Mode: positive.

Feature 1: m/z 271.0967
91.055:16[C7H7+ (loss of C9H8O4)] 119.049:12[C8H7O+ (loss of C8H8O3)] 152.062:11[C12H8+•] 153.070:37[C12H9+ (loss of C4H6O4)] 155.086:19[C12H11+ (loss of C4H4O4)] 165.070:87[C13H9+ (loss of C3H6O4)] 168.057:15[C12H8O+•] 181.065:23[C13H9O+ (loss of C3H6O3)] 183.081:42[C13H11O+ (loss of C3H4O3)] 193.064:16 211.076:42[C14H11O2+ (loss of C2H4O2)] 221.060:21[C15H9O2+ (loss of CH6O2)] 239.071:13[C15H11O3+ (loss of CH4O)] 271.096:100[C16H15O4+ (precursor)]
Which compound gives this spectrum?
Likely formula C16H14O4 ([M+H]+, ion C16H15O4+). CE 27.5.
Chance of each structure for C16H14O4 [M+H]+: COc1cc(C=Cc2ccc(O)c(C=O)c2)ccc1O: 9%; COc1cc(C=Cc2ccc(O)cc2)cc(C=O)c1O (in silico): 4%; none of these: 87%

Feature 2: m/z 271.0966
91.055:16[C7H7+ (loss of C9H8O4)] 141.070:10[C11H9+ (loss of C5H6O4)] 153.070:31[C12H9+ (loss of C4H6O4)] 155.086:18[C12H11+ (loss of C4H4O4)] 165.070:77[C13H9+ (loss of C3H6O4)] 168.057:12[C12H8O+•] 181.065:19[C13H9O+ (loss of C3H6O3)] 182.073:11[C13H10O+•] 183.081:40[C13H11O+ (loss of C3H4O3)] 193.064:16 211.076:47[C14H11O2+ (loss of C2H4O2)] 221.060:18[C15H9O2+ (loss of CH6O2)] 239.070:13[C15H11O3+ (loss of CH4O)] 271.096:100[C16H15O4+ (precursor)]
Which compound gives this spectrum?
Likely formula C16H14O4 ([M+H]+, ion C16H15O4+). CE 27.5.
Chance of each structure for C16H14O4 [M+H]+: COc1cc(C=Cc2ccc(O)c(C=O)c2)ccc1O: 9%; COc1cc(C=Cc2ccc(O)cc2)cc(C=O)c1O (in silico): 4%; none of these: 87%

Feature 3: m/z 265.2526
55.055:63[C4H7+] 67.055:65[C5H7+ (loss of C13H26O)] 69.071:89[C5H9+ (loss of C13H24O)] 79.055:35[C6H7+ (loss of C12H26O)] 81.071:76[C6H9+ (loss of C12H24O)] 83.086:62[C6H11+ (loss of C12H22O)] 93.070:46[C7H9+ (loss of C11H24O)] 95.086:70[C7H11+ (loss of C11H22O)] 97.102:41[C7H13+ (loss of C11H20O)] 109.102:32[C8H13+ (loss of C10H20O)] 121.102:58[C9H13+ (loss of C9H20O)] 135.117:47[C10H15+ (loss of C8H18O)] 247.242:44[C18H31+ (loss of H2O)] 265.253:100[C18H33O+ (precursor)]
Best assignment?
Likely formula C18H34O2 ([M+H-H2O]+, ion C18H33O+). Class: Fatty Acyls. CE 27.5.

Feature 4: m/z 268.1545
164.071:3 177.079:26[C10H11NO2+•] 206.118:100[C12H16NO2+ (loss of C2H6O2)] 250.144:19[C14H20NO3+ (loss of H2O)] 268.155:24[C14H22NO4+ (precursor)]
Which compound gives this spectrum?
Ion formula probably C14H22NO4+. CE 27.5.

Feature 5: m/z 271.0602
68.998:2[C3HO2+] 81.034:1[C5H5O+ (loss of C10H6O4)] 109.029:1[C6H5O2+ (loss of C9H6O3)] 111.044:1 135.044:4[C8H7O2+ (loss of C7H4O3)] 137.023:10[C7H5O3+ (loss of C8H6O2)] 141.070:1[C11H9+ (loss of C4H2O5)] 155.034:1[C7H7O4+ (loss of C8H4O)] 161.024:5[C9H5O3+ (loss of C6H6O2)] 165.070:1[C13H9+ (loss of C2H2O5)] 197.060:1[C13H9O2+ (loss of C2H2O3)] 211.076:1 225.055:1[C14H9O3+ (loss of CH2O2)] 271.060:100[C15H11O5+ (precursor)]
Annotation?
Ion formula C15H11O5+; adduct and structure open. CE 27.5.

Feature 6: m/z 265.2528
55.055:67[C4H7+] 67.055:68[C5H7+ (loss of C13H26O)] 69.071:93[C5H9+ (loss of C13H24O)] 79.055:40[C6H7+ (loss of C12H26O)] 81.071:80[C6H9+ (loss of C12H24O)] 83.086:62[C6H11+ (loss of C12H22O)] 93.071:48[C7H9+ (loss of C11H24O)] 95.086:76[C7H11+ (loss of C11H22O)] 97.102:43[C7H13+ (loss of C11H20O)] 109.102:39[C8H13+ (loss of C10H20O)] 121.101:65[C9H13+ (loss of C9H20O)] 135.117:53[C10H15+ (loss of C8H18O)] 247.242:45[C18H31+ (loss of H2O)] 265.253:100[C18H33O+ (precursor)]
Best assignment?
Likely formula C18H34O2 ([M+H-H2O]+, ion C18H33O+). Class: Fatty Acyls. CE 27.5.

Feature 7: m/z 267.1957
67.055:17[C5H7+] 69.034:100[C4H5O+ (loss of C12H22O2)] 79.055:14[C6H7+ (loss of C10H20O3)] 81.034:17[C5H5O+ (loss of C11H22O2)] 81.071:28[C6H9+ (loss of C10H18O3)] 91.055:15[C7H7+ (loss of C9H20O3)] 93.070:13[C7H9+ (loss of C9H18O3)] 95.086:15[C7H11+ (loss of C9H16O3)] 97.065:12[C6H9O+ (loss of C10H18O2)] 98.985:52 105.070:13[C8H9+ (loss of C8H18O3)] 107.086:10[C8H11+ (loss of C8H16O3)] 133.101:21[C10H13+ (loss of C6H14O3)] 235.169:29[C15H23O2+ (loss of CH4O)]
Identity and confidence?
Likely formula C16H26O3 ([M+H]+, ion C16H27O3+). CE 27.5.

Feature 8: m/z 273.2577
69.071:33[C5H9+] 81.071:65[C6H9+ (loss of C14H24)] 93.071:33[C7H9+ (loss of C13H24)] 95.086:68[C7H11+ (loss of C13H22)] 105.070:36[C8H9+ (loss of C12H24)] 107.086:47[C8H11+ (loss of C12H22)] 109.102:50[C8H13+ (loss of C12H20)] 119.086:26[C9H11+ (loss of C11H22)] 121.102:40[C9H13+ (loss of C11H20)] 123.117:37[C9H15+ (loss of C11H18)] 135.117:28[C10H15+ (loss of C10H18)] 149.133:44[C11H17+ (loss of C9H16)] 217.195:36[C16H25+ (loss of C4H8)] 273.258:100[C20H33+ (precursor)]
Best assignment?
Ion formula C20H33+; adduct and structure open. CE 27.5.

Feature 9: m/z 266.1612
119.035:4 136.062:100[C5H6N5+ (loss of C7H14O2)] 234.135:21[C11H16N5O+ (loss of CH4O)] 266.161:47[C12H20N5O2+ (precursor)]
Best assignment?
Likely formula C12H19N5O2 ([M+H]+, ion C12H20N5O2+). Class: Imidazopyrimidines. CE 27.5.

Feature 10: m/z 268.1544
60.045:5[C2H6NO+] 82.066:10[C5H8N+ (loss of C9H14O4)] 84.081:5[C5H10N+ (loss of C9H12O4)] 106.050:12[C3H8NO3+ (loss of C11H14O)] 121.065:8[C8H9O+ (loss of C6H13NO3)] 136.062:19 138.055:4 164.071:4 177.079:22[C10H11NO2+•] 206.118:100[C12H16NO2+ (loss of C2H6O2)] 250.144:17[C14H20NO3+ (loss of H2O)] 268.154:24[C14H22NO4+ (precursor)]
Which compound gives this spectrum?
Ion formula probably C14H22NO4+. CE 27.5.

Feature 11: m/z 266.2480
150.128:6[C10H16N+ (loss of C7H16O)] 152.143:4 166.159:11[C11H20N+ (loss of C6H12O)] 178.159:3 192.175:6[C13H22N+ (loss of C4H10O)] 222.222:100[C15H28N+ (loss of C2H4O)] 266.248:75[C17H32NO+ (precursor)]
What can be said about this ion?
Ion formula C17H32NO+; adduct and structure open. CE 27.5.

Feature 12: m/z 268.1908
93.071:3 97.065:4 108.081:8[C7H10N+ (loss of C8H16O3)] 122.097:8[C8H12N+ (loss of C7H14O3)] 124.040:8[C6H6NO2+ (loss of C9H20O)] 136.062:4 136.112:4[C9H14N+ (loss of C6H12O3)] 137.060:6[C8H9O2+ (loss of C7H17NO)] 150.128:19[C10H16N+ (loss of C5H10O3)] 151.136:8 178.159:3 224.165:100[C13H22NO2+ (loss of C2H4O)] 226.181:4[C13H24NO2+ (loss of C2H2O)] 268.191:54[C15H26NO3+ (precursor)]
What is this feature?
Ion formula C15H26NO3+; adduct and structure open. CE 27.5.

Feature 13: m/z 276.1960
70.066:15[C4H8N+] 79.055:10[C6H7+ (loss of C11H19NO2)] 91.055:9[C7H7+ (loss of C10H19NO2)] 93.070:12[C7H9+ (loss of C10H17NO2)] 100.076:30[C5H10NO+ (loss of C12H16O)] 105.070:20[C8H9+ (loss of C9H17NO2)] 107.086:10[C8H11+ (loss of C9H15NO2)] 119.086:16[C9H11+ (loss of C8H15NO2)] 128.071:20[C6H10NO2+ (loss of C11H16)] 133.101:29[C10H13+ (loss of C7H13NO2)] 161.133:24[C12H17+ (loss of C5H9NO2)] 192.102:7[C11H14NO2+ (loss of C6H12)] 218.118:12[C13H16NO2+ (loss of C4H10)] 276.196:100[C17H26NO2+ (precursor)]
What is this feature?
Ion formula C17H26NO2+; adduct and structure open. CE 27.5.

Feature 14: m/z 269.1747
55.055:20[C4H7+] 57.034:29[C3H5O+] 67.055:73[C5H7+] 69.071:30[C5H9+] 79.055:44[C6H7+ (loss of C9H18O4)] 81.071:100[C6H9+ (loss of C9H16O4)] 83.086:19[C6H11+ (loss of C9H14O4)] 91.055:27[C7H7+ (loss of C8H18O4)] 93.070:72[C7H9+ (loss of C8H16O4)] 95.086:25[C7H11+ (loss of C8H14O4)] 107.086:35[C8H11+ (loss of C7H14O4)] 149.133:39[C11H17+ (loss of C4H8O4)] 159.117:22[C12H15+ (loss of C3H10O4)] 269.175:51[C15H25O4+ (precursor)]
What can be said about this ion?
Ion formula C15H25O4+; adduct and structure open. CE 27.5.

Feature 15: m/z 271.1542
67.055:35[C5H7+] 81.071:78[C6H9+ (loss of C8H14O5)] 91.055:37[C7H7+ (loss of C7H16O5)] 93.071:62[C7H9+ (loss of C7H14O5)] 95.086:36[C7H11+ (loss of C7H12O5)] 105.070:43[C8H9+ (loss of C6H14O5)] 107.086:41[C8H11+ (loss of C6H12O5)] 109.065:33[C7H9O+ (loss of C7H14O4)] 121.065:100[C8H9O+ (loss of C6H14O4)] 133.102:34[C10H13+ (loss of C4H10O5)] 147.117:40[C11H15+ (loss of C3H8O5)] 217.123:96[C14H17O2+ (loss of 3 H2O)] 235.133:68[C14H19O3+ (loss of 2 H2O)] 253.143:33[C14H21O4+ (loss of H2O)]
Which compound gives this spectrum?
Ion formula C14H23O5+; adduct and structure open. CE 27.5.

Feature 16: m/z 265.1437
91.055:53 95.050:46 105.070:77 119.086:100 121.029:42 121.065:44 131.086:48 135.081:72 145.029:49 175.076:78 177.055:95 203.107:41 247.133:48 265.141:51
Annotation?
Not annotated. CE 27.5.

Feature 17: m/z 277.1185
70.066:17[C4H8N+] 130.065:8[C9H8N+ (loss of C5H9NO4)] 144.081:16[C10H10N+ (loss of C4H7NO4)] 146.060:7[C9H8NO+ (loss of C5H9NO3)] 154.065:27[C11H8N+ (loss of C3H9NO4)] 156.081:14[C11H10N+ (loss of C3H7NO4)] 182.060:100[C12H8NO+ (loss of C2H9NO3)] 188.071:14[C11H10NO2+ (loss of C3H7NO2)] 200.071:12[C12H10NO2+ (loss of C2H7NO2)] 214.087:11[C13H12NO2+ (loss of CH5NO2)] 231.113:7[C13H15N2O2+ (loss of CH2O2)] 242.081:29[C14H12NO3+ (loss of H2O + NH3)] 260.092:78[C14H14NO4+ (loss of NH3)] 277.118:11[C14H17N2O4+ (precursor)]
Annotation?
Ion formula C14H17N2O4+; adduct and structure open. CE 27.5.

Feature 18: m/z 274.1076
93.071:6[C7H9+ (loss of C8H7NO4)] 121.065:100[C8H9O+ (loss of C7H7NO3)] 137.024:54[C7H5O3+ (loss of C8H11NO)] 257.081:4[C15H13O4+ (loss of NH3)] 274.108:3[C15H16NO4+ (precursor)]
Which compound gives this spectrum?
Ion formula C15H16NO4+; adduct and structure open. CE 27.5.

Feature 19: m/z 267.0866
53.040:6[C4H5+] 69.034:7[C4H5O+ (loss of C9H10O5)] 79.055:10[C6H7+ (loss of C7H8O6)] 81.034:14[C5H5O+ (loss of C8H10O5)] 81.071:4 85.029:10[C4H5O2+ (loss of C9H10O4)] 95.050:8[C6H7O+ (loss of C7H8O5)] 105.034:100[C7H5O+ (loss of C6H10O5)] 109.029:3 123.044:10[C7H7O2+ (loss of C6H8O4)] 127.039:3
What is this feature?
Ion formula C13H15O6+; adduct and structure open. Class: Benzene and substituted derivatives. CE 27.5.
Chance of each structure: vacciniin, O=C(OCC1OC(O)C(O)C(O)C1O)c1ccccc1 as [M+H-H2O]+: 42%; O=C(OC1C(CO)OC(O)C(O)C1O)c1ccccc1 as [M+H-H2O]+: 4%; O=C(OC1C(O)C2COC(O2)C1O)c1ccccc1 as [M+H]+: 3%; O=C(OC1C2OCC(O2)C(O)C1O)c1ccccc1 as [M+H]+: 3%; O=C(OC1C2COC(O2)C(O)C1O)c1ccccc1 as [M+H]+: 3%; none of these: 45%

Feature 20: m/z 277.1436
55.055:10[C4H7+] 57.071:16 121.029:6[C7H5O2+ (loss of C9H16O2)] 149.023:100[C8H5O3+ (loss of C8H16O)] 175.076:7 203.070:8
What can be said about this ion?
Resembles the [M+H]+ spectrum of Dibutyl phthalate (CCCCOC(=O)c1ccccc1C(=O)OCCCC, m/z 279.1591); the precursor differs by -H2. Likely C16H20O4, observed as [M+H]+. The link is tentative. CE 27.5.

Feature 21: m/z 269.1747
55.055:23[C4H7+] 57.034:29[C3H5O+] 67.055:81[C5H7+] 69.071:29[C5H9+] 79.055:44[C6H7+ (loss of C9H18O4)] 81.071:100[C6H9+ (loss of C9H16O4)] 83.086:18[C6H11+ (loss of C9H14O4)] 91.055:25[C7H7+ (loss of C8H18O4)] 93.070:71[C7H9+ (loss of C8H16O4)] 95.086:23[C7H11+ (loss of C8H14O4)] 107.086:36[C8H11+ (loss of C7H14O4)] 149.133:47[C11H17+ (loss of C4H8O4)] 159.117:22[C12H15+ (loss of C3H10O4)] 269.175:52[C15H25O4+ (precursor)]
Identity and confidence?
Ion formula C15H25O4+; adduct and structure open. CE 27.5.

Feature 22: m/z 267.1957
67.055:15[C5H7+] 69.034:100[C4H5O+ (loss of C12H22O2)] 79.055:10[C6H7+ (loss of C10H20O3)] 81.034:8[C5H5O+ (loss of C11H22O2)] 81.071:19[C6H9+ (loss of C10H18O3)] 91.055:13[C7H7+ (loss of C9H20O3)] 93.071:10[C7H9+ (loss of C9H18O3)] 95.086:13[C7H11+ (loss of C9H16O3)] 97.065:9[C6H9O+ (loss of C10H18O2)] 105.070:12[C8H9+ (loss of C8H18O3)] 107.086:9[C8H11+ (loss of C8H16O3)] 109.102:7[C8H13+ (loss of C8H14O3)] 133.101:20[C10H13+ (loss of C6H14O3)] 235.169:25[C15H23O2+ (loss of CH4O)]
What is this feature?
Likely formula C16H26O3 ([M+H]+, ion C16H27O3+). CE 27.5.

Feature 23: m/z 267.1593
67.055:38[C5H7+] 69.071:16[C5H9+ (loss of C10H14O4)] 79.055:24[C6H7+ (loss of C9H16O4)] 81.071:100[C6H9+ (loss of C9H14O4)] 91.055:31[C7H7+ (loss of C8H16O4)] 93.070:15[C7H9+ (loss of C8H14O4)] 95.086:28[C7H11+ (loss of C8H12O4)] 105.070:41[C8H9+ (loss of C7H14O4)] 119.086:28[C9H11+ (loss of C6H12O4)] 121.102:17[C9H13+ (loss of C6H10O4)] 123.117:23[C9H15+ (loss of C6H8O4)] 147.117:58[C11H15+ (loss of C4H8O4)] 165.128:22[C11H17O+ (loss of C4H6O3)] 267.159:96[C15H23O4+ (precursor)]
What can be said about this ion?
Ion formula C15H23O4+; adduct and structure open. CE 27.5.

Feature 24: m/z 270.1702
72.082:24[C4H10N+ (loss of C10H14O4)] 81.071:3 91.055:20[C7H7+ (loss of C7H17NO4)] 119.049:15[C8H7O+ (loss of C6H17NO3)] 137.060:100[C8H9O2+ (loss of C6H15NO2)] 208.133:79[C12H18NO2+ (loss of C2H6O2)] 252.160:10[C14H22NO3+ (loss of H2O)] 270.170:26[C14H24NO4+ (precursor)]
What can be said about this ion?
Likely formula C14H23NO4 ([M+H]+, ion C14H24NO4+). CE 27.5.

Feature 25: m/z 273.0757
65.039:4[C5H5+] 91.055:55[C7H7+ (loss of C8H6O5)] 93.070:7[C7H9+ (loss of C8H4O5)] 103.055:7[C8H7+ (loss of C7H6O5)] 119.049:12[C8H7O+ (loss of C7H6O4)] 121.065:77[C8H9O+ (loss of C7H4O4)] 147.044:18[C9H7O2+ (loss of C6H6O3)] 153.018:45[C7H5O4+ (loss of C8H8O)] 165.055:100[C9H9O3+ (loss of C6H4O2)] 273.076:16[C15H13O5+ (precursor)]
What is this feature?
Likely formula C15H12O5 ([M+H]+, ion C15H13O5+). CE 27.5.
Chance of each structure for C15H12O5 [M+H]+: 1,4,10-trihydroxy-8-methyl-6H-benzo[c][1]benzoxepin-11-one, Cc1cc(O)c2c(c1)COc1c(O)ccc(O)c1C2=O: 13%; none of these: 87%

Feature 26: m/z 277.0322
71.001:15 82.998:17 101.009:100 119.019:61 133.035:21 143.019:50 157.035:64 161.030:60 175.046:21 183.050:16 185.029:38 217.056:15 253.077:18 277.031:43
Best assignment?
No confident match or formula. CE 27.5.

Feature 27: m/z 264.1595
69.071:13[C5H9+ (loss of C10H13NO3)] 70.066:11[C4H8N+ (loss of C11H14O3)] 79.055:14[C6H7+ (loss of C9H15NO3)] 91.055:17[C7H7+ (loss of C8H15NO3)] 97.065:100[C6H9O+ (loss of C9H13NO2)] 116.071:7[C5H10NO2+ (loss of C10H12O)] 119.049:10[C8H7O+ (loss of C7H15NO2)] 137.060:75[C8H9O2+ (loss of C7H13NO)] 147.044:5[C9H7O2+ (loss of C6H15NO)] 149.024:10[C8H5O3+ (loss of C7H17N)] 177.055:7[C10H9O3+ (loss of C5H13N)] 189.091:10[C12H13O2+ (loss of C3H9NO)] 233.117:83[C14H17O3+ (loss of CH5N)] 264.160:47[C15H22NO3+ (precursor)]
Identity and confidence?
Likely formula C15H21NO3 ([M+H]+, ion C15H22NO3+). CE 27.5.

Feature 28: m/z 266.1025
60.045:13[C2H6NO+] 70.030:8[C3H4NO+ (loss of C10H12O4)] 88.040:57[C3H6NO2+ (loss of C10H10O3)] 91.055:85[C7H7+ (loss of C6H9NO5)] 102.055:100[C4H8NO2+ (loss of C9H8O3)] 146.060:3 148.061:57[C5H10NO4+ (loss of C8H6O)] 220.097:7[C12H14NO3+ (loss of CH2O2)]
Identity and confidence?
Likely formula C13H15NO5 ([M+H]+, ion C13H16NO5+). CE 27.5.

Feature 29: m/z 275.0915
107.050:100[C7H7O+ hydroxybenzyl] 169.050:10[C8H9O4+ (loss of C7H6O)]
Best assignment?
C15H14O5, seen as [M+H]+; assigned to phloretin, O=C(CCc1ccc(O)cc1)c1c(O)cc(O)cc1O. CE 27.5.
Chance of each structure for C15H14O5 [M+H]+: phloretin, O=C(CCc1ccc(O)cc1)c1c(O)cc(O)cc1O: 93%; none of these: 7%

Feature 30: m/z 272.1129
70.066:10[C4H8N+] 72.082:9[C4H10N+] 85.029:23[C4H5O2+ (loss of C8H13NO4)] 96.081:12[C6H10N+ (loss of C6H8O6)] 97.029:9[C5H5O2+ (loss of C7H13NO4)] 106.066:14[C7H8N+ (loss of C5H10O6)] 110.060:100[C6H8NO+ (loss of C6H10O5)] 110.071:38 121.065:10[C8H9O+ (loss of C4H9NO5)] 122.060:13[C7H8NO+ (loss of C5H10O5)] 134.060:29[C8H8NO+ (loss of C4H10O5)] 152.071:12[C8H10NO2+ (loss of C4H8O4)] 226.155:11 272.113:23[C12H18NO6+ (precursor)]
Which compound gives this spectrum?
Likely formula C12H17NO6 ([M+H]+, ion C12H18NO6+). CE 27.5.
Chance of each structure for C12H17NO6 [M+H]+: P-aminophenyl-alpha-galactopyranoside, Nc1ccc(OC2OC(CO)C(O)C(O)C2O)cc1: 10%; none of these: 90%

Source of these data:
Organism listed for the study: Calliandra haematocephala
Instrument: Q Exactive
Title: Reference metabolome of Calliandra haematocephala, several tissues, redundant spectra removed
